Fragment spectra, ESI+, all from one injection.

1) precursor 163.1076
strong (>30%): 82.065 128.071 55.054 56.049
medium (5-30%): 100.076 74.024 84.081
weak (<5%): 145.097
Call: Level 2: 5-hydroxylysine | C6H14N2O3 | [M+H]+ | NCC(O)CCC(N)C(=O)O. Observed at 859 s. Energy setting: 50.
Peak formulas, by exact mass: m/z 55.054 C4H7+ | m/z 56.049 C3H6N+ | m/z 74.024 C2H4NO2+ | m/z 82.065 C5H8N+ | m/z 84.081 C5H10N+ | m/z 100.076 C5H10NO+ | m/z 128.071 C6H10NO2+ | m/z 145.097 C6H13N2O2+

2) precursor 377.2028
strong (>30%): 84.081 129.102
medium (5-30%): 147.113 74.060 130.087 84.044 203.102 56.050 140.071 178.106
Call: Ion C15H29N4O7+, likely [M+H]+ of C15H28N4O7; structure open. Likely class: Polypeptides. Estimated probability 0.99. Observed at 859 s. Energy setting: 50.
Peak formulas, by exact mass: m/z 56.050 C3H6N+ | m/z 74.060 C3H8NO+ | m/z 84.044 C4H6NO+ | m/z 84.081 C5H10N+ | m/z 129.102 C6H13N2O+ | m/z 130.087 C6H12NO2+ | m/z 140.071 C7H10NO2+ | m/z 147.113 C6H15N2O2+ | m/z 203.102 C8H15N2O4+

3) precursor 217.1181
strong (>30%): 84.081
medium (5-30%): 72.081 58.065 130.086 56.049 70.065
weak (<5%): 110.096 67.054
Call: Ion C9H17N2O4+, likely [M+H]+ of C9H16N2O4; structure open. Likely class: Carboxylic acids and derivatives. Estimated probability 0.94. Observed at 860 s. Energy setting: 50.
Possible structures for C9H16N2O4 [M+H]+ (probability): 2,5-Bis(acetylamino)pentanoic acid, CC(=O)NCCCC(NC(C)=O)C(=O)O (5%) | 6-acetamido-2-formamidohexanoic acid, CC(=O)NCCCCC(NC=O)C(=O)O (4%) | 6-amino-2-(2-oxopropanoylamino)hexanoic acid, CC(=O)C(=O)NC(CCCCN)C(=O)O (in silico) (3%) | 2-acetamido-6-formamidohexanoic acid, CC(=O)NC(CCCCNC=O)C(=O)O (in silico) (3%) | not listed (85%)
Peak formulas, by exact mass: m/z 56.049 C3H6N+ | m/z 58.065 C3H8N+ | m/z 67.054 C5H7+ | m/z 70.065 C4H8N+ | m/z 72.081 C4H10N+ | m/z 84.081 C5H10N+ | m/z 110.096 C7H12N+ | m/z 130.086 C6H12NO2+

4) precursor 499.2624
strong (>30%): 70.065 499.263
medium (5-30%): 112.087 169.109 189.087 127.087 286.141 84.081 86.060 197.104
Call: Ion C20H35N8O7+, likely [M+H]+ of C20H34N8O7; structure open. Likely class: Polypeptides. Estimated probability 0.96. Observed at 861 s. Energy setting: 50.
Possible structures for C20H34N8O7 [M+H]+ (probability): N=C(N)NCCCC(N)C(=O)NCC(=O)N1CCCC1C(=O)N1CC(O)CC1C(=O)NCC(=O)O (in silico) (15%) | not listed (85%)
Peak formulas, by exact mass: m/z 70.065 C4H8N+ | m/z 84.081 C5H10N+ | m/z 86.060 C4H8NO+ | m/z 112.087 C5H10N3+ | m/z 127.087 C6H11N2O+ | m/z 169.109 C7H13N4O+ | m/z 189.087 C7H13N2O4+ | m/z 197.104 C8H13N4O2+ | m/z 286.141 C14H22O6+• | m/z 499.263 C20H35N8O7+ (precursor)

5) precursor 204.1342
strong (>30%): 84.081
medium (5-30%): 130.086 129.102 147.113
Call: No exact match. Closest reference: N2-Formyl Lysine, NCCCCC(N=CO)C(=O)O ([M+H]+ 175.1077), shifted by +29.0265 (+CH3N). 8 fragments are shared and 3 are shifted. That gives C8H17N3O3 ([M+H]+). Observed at 861 s. Energy setting: 50.
Peak formulas, by exact mass: m/z 84.081 C5H10N+ | m/z 129.102 C6H13N2O+ | m/z 130.086 C6H12NO2+ | m/z 147.113 C6H15N2O2+

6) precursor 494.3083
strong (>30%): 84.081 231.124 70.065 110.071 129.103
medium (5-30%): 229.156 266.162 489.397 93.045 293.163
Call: Ion C23H40N7O5+, likely [M+H]+ of C23H39N7O5; structure open. Likely class: Polypeptides. Estimated probability 0.99. Observed at 861 s. Energy setting: 50.
Possible structures for C23H39N7O5 [M+H]+ (probability): CCC(C)C(NC(=O)C1CCCN1C(=O)C(Cc1cnc[nH]1)NC(=O)C(N)CCCCN)C(=O)O (in silico) (6%) | CC(C)CC(NC(=O)C1CCCN1C(=O)C(Cc1cnc[nH]1)NC(=O)C(N)CCCCN)C(=O)O (in silico) (6%) | not listed (88%)
Peak formulas, by exact mass: m/z 70.065 C4H8N+ | m/z 84.081 C5H10N+ | m/z 93.045 C5H5N2+ | m/z 110.071 C5H8N3+ | m/z 129.103 C6H13N2O+ | m/z 231.124 C12H15N4O+ | m/z 266.162 C14H22N2O3+•

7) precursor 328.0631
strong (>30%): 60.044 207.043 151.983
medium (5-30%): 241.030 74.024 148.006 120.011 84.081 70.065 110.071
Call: Ion C9H18N3O6S2+, likely [M+H]+ of C9H17N3O6S2; structure open. Likely class: Carboxylic acids and derivatives. Estimated probability 1.00. Observed at 863 s. Energy setting: 50.
Possible structures for C9H17N3O6S2 [M+H]+ (probability): NC(CSSCC(NC(=O)C(N)CO)C(=O)O)C(=O)O (in silico) (16%) | NC(CSSC(C(=O)C(N)CO)C(N)C(=O)O)C(=O)O (4%) | NC(CSSCC(N)C(=O)NC(CO)C(=O)O)C(=O)O (in silico) (3%) | not listed (77%)
Peak formulas, by exact mass: m/z 60.044 C2H6NO+ | m/z 70.065 C4H8N+ | m/z 74.024 C2H4NO2+ | m/z 84.081 C5H10N+ | m/z 110.071 C5H8N3+ | m/z 120.011 C3H6NO2S+ | m/z 148.006 C4H6NO3S+ | m/z 151.983 C3H6NO2S2+ | m/z 207.043 C6H11N2O4S+

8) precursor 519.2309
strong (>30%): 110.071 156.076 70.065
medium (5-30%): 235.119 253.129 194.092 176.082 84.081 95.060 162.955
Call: Composition C22H31N8O7+; not identified further. Likely class: Carboxylic acids and derivatives. Estimated probability 1.00. Observed at 864 s. Energy setting: 50.
Peak formulas, by exact mass: m/z 70.065 C4H8N+ | m/z 84.081 C5H10N+ | m/z 95.060 C5H7N2+ | m/z 110.071 C5H8N3+ | m/z 156.076 C6H10N3O2+ | m/z 176.082 C9H10N3O+ | m/z 194.092 C9H12N3O2+ | m/z 235.119 C11H15N4O2+ | m/z 253.129 C11H17N4O3+

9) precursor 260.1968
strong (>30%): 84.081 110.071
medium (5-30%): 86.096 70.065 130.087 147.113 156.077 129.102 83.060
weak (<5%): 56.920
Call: Composition C12H26N3O3+; not identified further. Likely class: Carboxylic acids and derivatives. May be an in-source fragment. Estimated probability 1.00. Observed at 865 s. Energy setting: 50.
Peak formulas, by exact mass: m/z 70.065 C4H8N+ | m/z 83.060 C4H7N2+ | m/z 84.081 C5H10N+ | m/z 86.096 C5H12N+ | m/z 110.071 C5H8N3+ | m/z 129.102 C6H13N2O+ | m/z 130.087 C6H12NO2+ | m/z 147.113 C6H15N2O2+

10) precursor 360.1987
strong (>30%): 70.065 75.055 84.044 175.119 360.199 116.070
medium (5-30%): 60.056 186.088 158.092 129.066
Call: Ion C13H26N7O5+, likely [M+H]+ of C13H25N7O5; structure open. Likely class: Polypeptides. Estimated probability 1.00. Observed at 867 s. Energy setting: 50.
Possible structures for C13H25N7O5 [M+H]+ (probability): Gly-Gln-Arg, NCC(=O)NC(CCC(N)=O)C(=O)NC(CCCN=C(N)N)C(=O)O (46%) | not listed (54%)
Peak formulas, by exact mass: m/z 70.065 C4H8N+ | m/z 75.055 C2H7N2O+ | m/z 84.044 C4H6NO+ | m/z 116.070 C5H10NO2+ | m/z 129.066 C5H9N2O2+ | m/z 158.092 C6H12N3O2+ | m/z 175.119 C6H15N4O2+ | m/z 360.199 C13H26N7O5+ (precursor)

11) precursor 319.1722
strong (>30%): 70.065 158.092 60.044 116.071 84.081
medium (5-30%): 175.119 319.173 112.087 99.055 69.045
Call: Ion C11H23N6O5+, likely [M+H]+ of C11H22N6O5; structure open. Likely class: Polypeptides. Estimated probability 1.00. Observed at 868 s. Energy setting: 50.
Possible structures for C11H22N6O5 [M+H]+ (probability): Gly-Ser-Arg, NCC(=O)NC(CO)C(=O)NC(CCCN=C(N)N)C(=O)O (36%) | not listed (64%)
Peak formulas, by exact mass: m/z 60.044 C2H6NO+ | m/z 69.045 C3H5N2+ | m/z 70.065 C4H8N+ | m/z 84.081 C5H10N+ | m/z 99.055 C4H7N2O+ | m/z 112.087 C5H10N3+ | m/z 116.071 C5H10NO2+ | m/z 158.092 C6H12N3O2+ | m/z 175.119 C6H15N4O2+ | m/z 319.173 C11H23N6O5+ (precursor)

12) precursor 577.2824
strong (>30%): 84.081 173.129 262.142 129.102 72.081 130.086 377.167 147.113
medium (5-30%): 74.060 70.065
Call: Ion C23H41N6O11+, likely [M+H]+ of C23H40N6O11; structure open. Likely class: Carboxylic acids and derivatives. Estimated probability 0.96. Observed at 868 s. Energy setting: 50.
Possible structures for C23H40N6O11 [M+H]+ (probability): CC(C)C(NC(=O)C(N)C(C)O)C(=O)NC(CC(=O)O)C(=O)NC(CC(=O)O)C(=O)NC(CCCCN)C(=O)O (in silico) (16%) | not listed (84%)
Peak formulas, by exact mass: m/z 70.065 C4H8N+ | m/z 72.081 C4H10N+ | m/z 74.060 C3H8NO+ | m/z 84.081 C5H10N+ | m/z 129.102 C6H13N2O+ | m/z 130.086 C6H12NO2+ | m/z 147.113 C6H15N2O2+ | m/z 173.129 C8H17N2O2+ | m/z 377.167 C14H25N4O8+

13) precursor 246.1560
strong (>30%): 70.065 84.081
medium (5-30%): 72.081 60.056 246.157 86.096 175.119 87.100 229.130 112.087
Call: Ion C9H20N5O3+, likely [M+H]+ of C9H19N5O3; structure open. Estimated probability 0.97. Observed at 868 s. Energy setting: 50.
Possible structures for C9H19N5O3 [M+H]+ (probability): Arginylalanine, CC(NC(=O)C(N)CCCNC(=N)N)C(=O)O (11%) | not listed (89%)
Peak formulas, by exact mass: m/z 70.065 C4H8N+ | m/z 72.081 C4H10N+ | m/z 84.081 C5H10N+ | m/z 86.096 C5H12N+ | m/z 112.087 C5H10N3+ | m/z 175.119 C6H15N4O2+ | m/z 229.130 C9H17N4O3+ | m/z 246.157 C9H20N5O3+ (precursor)

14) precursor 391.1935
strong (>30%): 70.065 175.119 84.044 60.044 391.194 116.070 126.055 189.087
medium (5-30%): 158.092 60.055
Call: Ion C14H27N6O7+, likely [M+H]+ of C14H26N6O7; structure open. Likely class: Polypeptides. Estimated probability 0.99. Observed at 868 s. Energy setting: 50.
Possible structures for C14H26N6O7 [M+H]+ (probability): Ser-Glu-Arg, NC(N)=NCCCC(NC(=O)C(CCC(=O)O)NC(=O)C(N)CO)C(=O)O (48%) | Glu-Ser-Arg, NC(N)=NCCCC(NC(=O)C(CO)NC(=O)C(N)CCC(=O)O)C(=O)O (4%) | not listed (48%)
Peak formulas, by exact mass: m/z 60.044 C2H6NO+ | m/z 70.065 C4H8N+ | m/z 84.044 C4H6NO+ | m/z 116.070 C5H10NO2+ | m/z 126.055 C6H8NO2+ | m/z 158.092 C6H12N3O2+ | m/z 175.119 C6H15N4O2+ | m/z 189.087 C7H13N2O4+ | m/z 391.194 C14H27N6O7+ (precursor)

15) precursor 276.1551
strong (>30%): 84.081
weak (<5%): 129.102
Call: Composition C11H22N3O5+; not identified further. Likely class: Carboxylic acids and derivatives. Estimated probability 1.00. Observed at 872 s. Energy setting: 50.
Peak formulas, by exact mass: m/z 84.081 C5H10N+ | m/z 129.102 C6H13N2O+

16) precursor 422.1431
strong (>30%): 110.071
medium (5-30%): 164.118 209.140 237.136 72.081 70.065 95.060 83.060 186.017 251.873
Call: Ion C14H25N5O8P+, likely [M+H]+ of C14H24N5O8P; structure open. Likely class: Carboxylic acids and derivatives. Estimated probability 0.96. Observed at 874 s. Energy setting: 50.
Possible structures for C14H24N5O8P [M+H]+ (probability): CC(C)C(NC(=O)C(N)Cc1cnc[nH]1)C(=O)NC(COP(=O)(O)O)C(=O)O (in silico) (20%) | not listed (80%)
Peak formulas, by exact mass: m/z 70.065 C4H8N+ | m/z 72.081 C4H10N+ | m/z 83.060 C4H7N2+ | m/z 95.060 C5H7N2+ | m/z 110.071 C5H8N3+ | m/z 164.118 C9H14N3+ | m/z 209.140 C10H17N4O+ | m/z 237.136 C9H22N2O3P+

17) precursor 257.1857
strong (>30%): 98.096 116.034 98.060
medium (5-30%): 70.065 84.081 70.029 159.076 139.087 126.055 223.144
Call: Composition C13H25N2O3+; not identified further. Estimated probability 0.97. Observed at 882 s. Energy setting: 50.
Peak formulas, by exact mass: m/z 70.029 C3H4NO+ | m/z 70.065 C4H8N+ | m/z 84.081 C5H10N+ | m/z 98.060 C5H8NO+ | m/z 98.096 C6H12N+ | m/z 116.034 C4H6NO3+ | m/z 126.055 C6H8NO2+ | m/z 139.087 C7H11N2O+ | m/z 159.076 C6H11N2O3+ | m/z 223.144 C12H19N2O2+

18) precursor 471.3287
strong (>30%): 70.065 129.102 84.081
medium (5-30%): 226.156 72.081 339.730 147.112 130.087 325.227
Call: Ion C22H43N6O5+, likely [M+H]+ of C22H42N6O5; structure open. Likely class: Polypeptides. Estimated probability 1.00. Observed at 882 s. Energy setting: 50.
Possible structures for C22H42N6O5 [M+H]+ (probability): CC(C)C(NC(=O)C(CCCCN)NC(=O)C1CCCN1)C(=O)NC(CCCCN)C(=O)O (in silico) (20%) | not listed (80%)
Peak formulas, by exact mass: m/z 70.065 C4H8N+ | m/z 72.081 C4H10N+ | m/z 84.081 C5H10N+ | m/z 129.102 C6H13N2O+ | m/z 130.087 C6H12NO2+ | m/z 147.112 C6H15N2O2+

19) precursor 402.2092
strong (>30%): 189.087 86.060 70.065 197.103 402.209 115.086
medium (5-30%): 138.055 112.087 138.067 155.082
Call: Ion C15H28N7O6+, likely [M+H]+ of C15H27N7O6; structure open. Likely class: Carboxylic acids and derivatives. Estimated probability 0.98. Observed at 884 s. Energy setting: 50.
Possible structures for C15H27N7O6 [M+H]+ (probability): N=C(N)NCCCC(NC(=O)CN)C(=O)N1CC(O)CC1C(=O)NCC(=O)O (in silico) (17%) | not listed (83%)
Peak formulas, by exact mass: m/z 70.065 C4H8N+ | m/z 86.060 C4H8NO+ | m/z 112.087 C5H10N3+ | m/z 115.086 C5H11N2O+ | m/z 138.055 C7H8NO2+ | m/z 138.067 C6H8N3O+ | m/z 155.082 C7H11N2O2+ | m/z 197.103 C8H13N4O2+ | m/z 402.209 C15H28N7O6+ (precursor)

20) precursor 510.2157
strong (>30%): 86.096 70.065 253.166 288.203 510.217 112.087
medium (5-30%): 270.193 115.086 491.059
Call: Ion C18H36N7O6S2+, likely [M+H]+ of C18H35N7O6S2; structure open. Estimated probability 0.92. Observed at 885 s. Energy setting: 50.
Possible structures for C18H35N7O6S2 [M+H]+ (probability): CC(C)CC(N)C(=O)NC(CCCNC(=N)N)C(=O)NC(CSSCC(N)C(=O)O)C(=O)O (in silico) (14%) | CCC(C)C(N)C(=O)NC(CCCNC(=N)N)C(=O)NC(CSSCC(N)C(=O)O)C(=O)O (in silico) (7%) | not listed (79%)
Peak formulas, by exact mass: m/z 70.065 C4H8N+ | m/z 86.096 C5H12N+ | m/z 112.087 C5H10N3+ | m/z 115.086 C5H11N2O+ | m/z 253.166 C12H21N4O2+ | m/z 270.193 C12H24N5O2+ | m/z 288.203 C12H26N5O3+ | m/z 510.217 C18H36N7O6S2+ (precursor)

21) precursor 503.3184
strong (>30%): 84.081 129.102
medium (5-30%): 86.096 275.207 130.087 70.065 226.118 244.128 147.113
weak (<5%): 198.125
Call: Ion C22H43N6O7+, likely [M+H]+ of C22H42N6O7; structure open. Likely class: Polypeptides. Estimated probability 1.00. Observed at 886 s. Energy setting: 50.
Possible structures for C22H42N6O7 [M+H]+ (probability): CCC(C)C(N)C(=O)NC(CC(=O)O)C(=O)NC(CCCCN)C(=O)NC(CCCCN)C(=O)O (in silico) (9%) | CC(C)CC(N)C(=O)NC(CC(=O)O)C(=O)NC(CCCCN)C(=O)NC(CCCCN)C(=O)O (in silico) (3%) | not listed (88%)
Peak formulas, by exact mass: m/z 70.065 C4H8N+ | m/z 84.081 C5H10N+ | m/z 86.096 C5H12N+ | m/z 129.102 C6H13N2O+ | m/z 130.087 C6H12NO2+ | m/z 147.113 C6H15N2O2+ | m/z 226.118 C10H16N3O3+ | m/z 244.128 C10H18N3O4+ | m/z 275.207 C12H27N4O3+

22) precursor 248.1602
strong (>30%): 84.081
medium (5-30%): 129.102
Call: Ion C10H22N3O4+, likely [M+H]+ of C10H21N3O4; structure open. Likely class: Carboxylic acids and derivatives. Estimated probability 0.99. Observed at 888 s. Energy setting: 50.
Possible structures for C10H21N3O4 [M+H]+ (probability): Lysyl threonine, CC(O)C(NC(=O)C(N)CCCCN)C(=O)O (31%) | Thr-Lys, CC(O)C(N)C(=O)NC(CCCCN)C(=O)O (5%) | not listed (64%)
Peak formulas, by exact mass: m/z 84.081 C5H10N+ | m/z 129.102 C6H13N2O+

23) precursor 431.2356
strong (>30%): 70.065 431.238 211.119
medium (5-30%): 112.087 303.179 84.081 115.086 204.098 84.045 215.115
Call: Ion C16H31N8O6+, likely [M+H]+ of C16H30N8O6; structure open. Likely class: Polypeptides. Estimated probability 0.95. Observed at 893 s. Energy setting: 50.
Peak formulas, by exact mass: m/z 70.065 C4H8N+ | m/z 84.045 C4H6NO+ | m/z 84.081 C5H10N+ | m/z 112.087 C5H10N3+ | m/z 115.086 C5H11N2O+ | m/z 204.098 C7H14N3O4+ | m/z 211.119 C9H15N4O2+ | m/z 431.238 C16H31N8O6+ (precursor)

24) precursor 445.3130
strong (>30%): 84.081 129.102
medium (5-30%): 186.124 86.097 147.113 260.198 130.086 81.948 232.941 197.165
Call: Ion C20H41N6O5+, likely [M+H]+ of C20H40N6O5; structure open. Likely class: Polypeptides. Estimated probability 0.99. Observed at 894 s. Energy setting: 50.
Possible structures for C20H40N6O5 [M+H]+ (probability): CC(C)CC(NC(=O)CNC(=O)C(N)CCCCN)C(=O)NC(CCCCN)C(=O)O (in silico) (6%) | CC(C)CC(NC(=O)C(CCCCN)NC(=O)CN)C(=O)NC(CCCCN)C(=O)O (in silico) (5%) | not listed (89%)
Peak formulas, by exact mass: m/z 84.081 C5H10N+ | m/z 86.097 C5H12N+ | m/z 129.102 C6H13N2O+ | m/z 130.086 C6H12NO2+ | m/z 147.113 C6H15N2O2+ | m/z 186.124 C8H16N3O2+ | m/z 197.165 C11H21N2O+ | m/z 260.198 C12H26N3O3+

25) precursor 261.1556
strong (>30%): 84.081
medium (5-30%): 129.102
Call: Ion C10H21N4O4+, likely [M+H]+ of C10H20N4O4; structure open. Likely class: Carboxylic acids and derivatives. Estimated probability 0.99. Observed at 896 s. Energy setting: 50.
Peak formulas, by exact mass: m/z 84.081 C5H10N+ | m/z 129.102 C6H13N2O+

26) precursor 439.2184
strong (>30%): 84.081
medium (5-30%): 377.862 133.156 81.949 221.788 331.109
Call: No annotation. Observed at 897 s. Energy setting: 50.

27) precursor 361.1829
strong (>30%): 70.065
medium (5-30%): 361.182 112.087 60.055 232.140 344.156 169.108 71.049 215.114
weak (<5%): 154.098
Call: Level 3: related to the [M+H]+ ion of Arg-gly-asp, N=C(N)NCCCC(N)C(=O)NCC(=O)NC(CC(=O)O)C(=O)O, with +CH2 (+14.0157 Da). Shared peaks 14, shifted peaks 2. Likely C13H24N6O6, observed as [M+H]+. Most simply one more CH2 (methylated form or homolog), position undetermined. Observed at 897 s. Energy setting: 50.
Peak formulas, by exact mass: m/z 70.065 C4H8N+ | m/z 71.049 C4H7O+ | m/z 112.087 C5H10N3+ | m/z 154.098 C7H12N3O+ | m/z 169.108 C7H13N4O+ | m/z 215.114 C8H15N4O3+ | m/z 232.140 C8H18N5O3+ | m/z 344.156 C13H22N5O6+ | m/z 361.182 C13H25N6O6+ (precursor)

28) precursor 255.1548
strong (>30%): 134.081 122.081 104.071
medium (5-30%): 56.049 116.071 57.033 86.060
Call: Ion C9H23N2O6+, likely [M+H]+ of C9H22N2O6; structure open. Estimated probability 0.98. Observed at 904 s. Energy setting: 50.
Possible structures for C9H22N2O6 [M+H]+ (probability): OCC(CO)(CO)NCNC(CO)(CO)CO (in silico) (21%) | not listed (79%)
Peak formulas, by exact mass: m/z 56.049 C3H6N+ | m/z 57.033 C3H5O+ | m/z 86.060 C4H8NO+ | m/z 104.071 C4H10NO2+ | m/z 116.071 C5H10NO2+ | m/z 122.081 C4H12NO3+ | m/z 134.081 C5H12NO3+

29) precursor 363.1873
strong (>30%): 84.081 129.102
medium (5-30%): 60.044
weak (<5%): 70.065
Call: Ion C14H27N4O7+, likely [M+H]+ of C14H26N4O7; structure open. Estimated probability 0.96. Observed at 907 s. Energy setting: 50.
Peak formulas, by exact mass: m/z 60.044 C2H6NO+ | m/z 70.065 C4H8N+ | m/z 84.081 C5H10N+ | m/z 129.102 C6H13N2O+

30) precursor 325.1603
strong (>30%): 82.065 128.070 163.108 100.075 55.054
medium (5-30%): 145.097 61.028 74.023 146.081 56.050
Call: Composition C12H25N2O8+; not identified further. Estimated probability 1.00. Observed at 908 s. Energy setting: 50.
Peak formulas, by exact mass: m/z 55.054 C4H7+ | m/z 56.050 C3H6N+ | m/z 61.028 C2H5O2+ | m/z 74.023 C2H4NO2+ | m/z 82.065 C5H8N+ | m/z 100.075 C5H10NO+ | m/z 128.070 C6H10NO2+ | m/z 145.097 C6H13N2O2+ | m/z 146.081 C6H12NO3+ | m/z 163.108 C6H15N2O3+

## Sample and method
Sample origin: Escherichia coli
MS platform: Thermo Orbitrap Exploris 240
This injection: material: culture supernatant; time: 0 h; strain: clinical isolate; dose: 4x MIC
Data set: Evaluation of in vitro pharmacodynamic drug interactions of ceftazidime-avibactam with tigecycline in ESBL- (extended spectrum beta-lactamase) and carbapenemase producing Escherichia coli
